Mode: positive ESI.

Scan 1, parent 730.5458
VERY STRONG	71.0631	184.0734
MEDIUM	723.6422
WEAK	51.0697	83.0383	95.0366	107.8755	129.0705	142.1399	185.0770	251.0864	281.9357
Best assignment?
No annotation. Retention time: 14.5 min.

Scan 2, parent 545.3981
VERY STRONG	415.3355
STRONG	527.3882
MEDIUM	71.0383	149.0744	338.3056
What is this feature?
Likely formula C29H56N2O5S ([M+H]+, ion C29H57N2O5S+). Retention time: 14.6 min.
Assigned peaks: 527.3882 C29H55N2O4S+ (H2O lost); 415.3355 C23H47N2O2S+; 338.3056 C21H40NO2+; 149.0744 C5H13N2OS+
Possible structures for C29H56N2O5S [M+H]+ (probability): 0.17 CCCCCCCCCCCCCCCCCC(=O)SCCNC(=O)CCNC(=O)C(O)C(C)(C)CO (in silico); 0.83 not listed

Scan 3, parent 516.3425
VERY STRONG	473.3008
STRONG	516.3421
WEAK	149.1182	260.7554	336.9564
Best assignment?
Ion formula C25H52NNaO6P+; adduct and structure open. Retention time: 14.6 min.
Assigned peaks: 516.3421 precursor; 473.3008 C23H47NaO6P+ (C2H5N lost); 149.1182 C7H17O3+

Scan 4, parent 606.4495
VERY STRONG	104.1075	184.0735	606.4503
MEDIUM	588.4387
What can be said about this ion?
Fragments are those of a lysophosphatidylcholine. Mass fits LPC 24:1, C32H64NO7P, as [M+H]+. Retention time: 15.0 min.
Assigned peaks: 606.4503 precursor; 588.4387 C32H63NO6P+ (H2O lost); 104.1075 C5H14NO+

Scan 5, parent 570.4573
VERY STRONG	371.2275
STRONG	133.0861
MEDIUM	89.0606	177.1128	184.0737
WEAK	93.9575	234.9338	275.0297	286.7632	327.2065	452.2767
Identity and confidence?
Likely formula C29H60O9 ([M+NH4]+, ion C29H64NO9+). Retention time: 15.0 min.
Assigned peaks: 371.2275 C16H35O9+; 177.1128 C8H17O4+; 133.0861 C6H13O3+; 89.0606 C4H9O2+
Possible structures for C29H60O9 [M+NH4]+ (probability): 0.23 CCCCCCCCCCCC(C)OCCOCCOCCOCCOCCOCCOCCOCCO; 0.06 CCCCCCCCCCCCCOCCOCCOCCOCCOCCOCCOCCOCCO; 0.03 CCCCCCC(CCCCCC)OCCOCCOCCOCCOCCOCCOCCOCCO (in silico); 0.68 not listed

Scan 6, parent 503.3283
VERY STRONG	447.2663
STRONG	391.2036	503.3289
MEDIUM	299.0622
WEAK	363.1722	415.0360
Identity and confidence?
Likely formula C30H47O4P ([M+H]+, ion C30H48O4P+). Retention time: 15.2 min.
Assigned peaks: 503.3289 precursor; 447.2663 C26H40O4P+ (C4H8 lost); 391.2036 C22H32O4P+; 363.1722 C20H28O4P+

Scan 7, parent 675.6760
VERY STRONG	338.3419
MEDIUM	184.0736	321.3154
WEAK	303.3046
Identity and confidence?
Ion formula C44H87N2O2+; adduct and structure open. Retention time: 15.2 min.
Assigned peaks: 338.3419 C22H44NO+; 321.3154 C22H41O+; 303.3046 C22H39+

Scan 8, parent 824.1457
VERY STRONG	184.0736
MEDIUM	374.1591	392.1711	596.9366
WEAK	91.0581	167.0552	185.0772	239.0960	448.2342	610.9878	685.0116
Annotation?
No confident match or formula. Retention time: 15.4 min.

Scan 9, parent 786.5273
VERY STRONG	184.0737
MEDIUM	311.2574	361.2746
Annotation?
Lipid PS 36:3 (C42H76NO10P, [M+H]+); chains and positions are not fixed. Retention time: 15.4 min.
Assigned peaks: 361.2746 C23H37O3+; 311.2574 C19H35O3+

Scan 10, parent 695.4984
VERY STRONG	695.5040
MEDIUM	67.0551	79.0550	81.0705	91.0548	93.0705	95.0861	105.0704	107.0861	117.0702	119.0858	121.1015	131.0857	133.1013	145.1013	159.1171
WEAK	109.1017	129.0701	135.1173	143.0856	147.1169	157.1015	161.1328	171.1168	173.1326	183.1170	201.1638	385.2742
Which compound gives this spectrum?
Formula only (level 4): ion C42H67N2O6+; adduct uncertain. Retention time: 15.5 min.
Assigned peaks: 695.5040 precursor; 385.2742 C25H37O3+; 201.1638 C15H21+; 183.1170 C14H15+; 173.1326 C13H17+; 171.1168 C13H15+; 161.1328 C12H17+; 159.1171 C12H15+; 157.1015 C12H13+; 147.1169 C11H15+; 145.1013 C11H13+; 143.0856 C11H11+; 135.1173 C10H15+; 133.1013 C10H13+; 131.0857 C10H11+; 129.0701 C10H9+; 121.1015 C9H13+; 119.0858 C9H11+; 117.0702 C9H9+; 109.1017 C8H13+; 107.0861 C8H11+; 105.0704 C8H9+; 95.0861 C7H11+; 93.0705 C7H9+; 91.0548 C7H7+; 81.0705 C6H9+; 79.0550 C6H7+; 67.0551 C5H7+

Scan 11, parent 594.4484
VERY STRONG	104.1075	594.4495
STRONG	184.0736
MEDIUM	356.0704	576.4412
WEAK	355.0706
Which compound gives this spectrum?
Fragments are those of a lysophosphatidylcholine. Mass fits LPC 23:0, C31H64NO7P, as [M+H]+. Retention time: 15.6 min.
Assigned peaks: 594.4495 precursor; 576.4412 C31H63NO6P+ (H2O lost); 104.1075 C5H14NO+

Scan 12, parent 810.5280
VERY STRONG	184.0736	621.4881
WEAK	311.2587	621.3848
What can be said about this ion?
Level 3: PG 38:7 | C44H73O10P | [M+NH4]+. Retention time: 15.7 min.
Assigned peaks: 311.2587 C19H35O3+

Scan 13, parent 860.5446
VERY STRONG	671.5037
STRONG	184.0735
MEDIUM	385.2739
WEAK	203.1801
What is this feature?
Lipid: PG 42:10 (C48H75O10P, [M+NH4]+). Retention time: 15.7 min.
Assigned peaks: 385.2739 C25H37O3+; 203.1801 C15H23+

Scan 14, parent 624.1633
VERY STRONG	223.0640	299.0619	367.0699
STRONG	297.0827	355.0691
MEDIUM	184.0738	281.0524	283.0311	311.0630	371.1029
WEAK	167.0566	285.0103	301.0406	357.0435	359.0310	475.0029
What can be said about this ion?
Unassigned. Retention time: 15.7 min.

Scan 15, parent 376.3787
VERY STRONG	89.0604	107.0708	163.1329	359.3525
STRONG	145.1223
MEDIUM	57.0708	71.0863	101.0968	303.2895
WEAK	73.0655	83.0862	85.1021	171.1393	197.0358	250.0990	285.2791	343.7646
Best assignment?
Likely formula C22H46O3 ([M+NH4]+, ion C22H50NO3+). Likely class: Organooxygen compounds. Retention time: 15.7 min.
Assigned peaks: 359.3525 C22H47O3+ (NH3 lost); 303.2895 C18H39O3+ (C4H11N lost); 163.1329 C8H19O3+; 145.1223 C8H17O2+; 107.0708 C4H11O3+; 101.0968 C6H13O+; 85.1021 C6H13+; 83.0862 C6H11+; 73.0655 C4H9O+; 71.0863 C5H11+; 57.0708 C4H9+
Possible structures for C22H46O3 [M+NH4]+ (probability): 0.19 CCCCCCCCCCCCCCOCCOCCOCCCC (in silico); 0.11 2-(2-octadecoxyethoxy)ethanol, CCCCCCCCCCCCCCCCCCOCCOCCO; 0.70 not listed

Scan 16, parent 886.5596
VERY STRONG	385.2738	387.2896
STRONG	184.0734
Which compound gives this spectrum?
Ion formula C50H81NO10P+; adduct and structure open. Likely class: Glycerophospholipids. Retention time: 15.7 min.
Assigned peaks: 387.2896 C25H39O3+; 385.2738 C25H37O3+

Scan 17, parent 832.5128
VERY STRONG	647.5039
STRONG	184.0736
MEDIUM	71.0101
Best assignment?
[M+H]+ of PS 40:8, C46H74NO10P (rule-based lipid annotation). Retention time: 15.8 min.

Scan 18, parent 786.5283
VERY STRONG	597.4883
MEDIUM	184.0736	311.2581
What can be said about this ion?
Lipid: PG 36:5 (C42H73O10P, [M+NH4]+). Retention time: 15.8 min.
Assigned peaks: 311.2581 C19H35O3+

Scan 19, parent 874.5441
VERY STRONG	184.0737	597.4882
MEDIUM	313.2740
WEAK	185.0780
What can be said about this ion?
phosphatidylinositol; PI 36:5; C45H77O13P; [M+NH4]+. Retention time: 15.9 min.
Assigned peaks: 313.2740 C19H37O3+

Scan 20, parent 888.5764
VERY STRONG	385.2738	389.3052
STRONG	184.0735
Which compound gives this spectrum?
Ion formula C50H83NO10P+; adduct and structure open. Likely class: Glycerophospholipids. Retention time: 15.9 min.
Assigned peaks: 389.3052 C25H41O3+; 385.2738 C25H37O3+

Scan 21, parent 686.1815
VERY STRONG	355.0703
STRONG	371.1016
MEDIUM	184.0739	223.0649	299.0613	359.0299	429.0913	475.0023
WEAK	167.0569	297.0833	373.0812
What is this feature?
No confident match or formula. Retention time: 16.0 min.

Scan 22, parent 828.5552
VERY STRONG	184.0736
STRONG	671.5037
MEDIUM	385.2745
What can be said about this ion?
Lipid: PC 40:9 (C48H78NO8P, [M+H]+). Retention time: 16.0 min.
Assigned peaks: 385.2745 C25H37O3+

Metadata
Source: Mus musculus
MS platform: Q Exactive
Preparation in this study: Mouse whole brain chloroform lipid extract diluted 3x; reverse phase LC, Q Exactive, positive electrospray, MS/MS with inclusion list at several collision energies.
Extract: chloroform lipid extract, 3x diluted
Genotype: wild type
Material: whole brain
Data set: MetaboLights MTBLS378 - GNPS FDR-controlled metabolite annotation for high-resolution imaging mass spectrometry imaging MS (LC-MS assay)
Tags: GNPS Metabolomics MetaboLights
MassIVE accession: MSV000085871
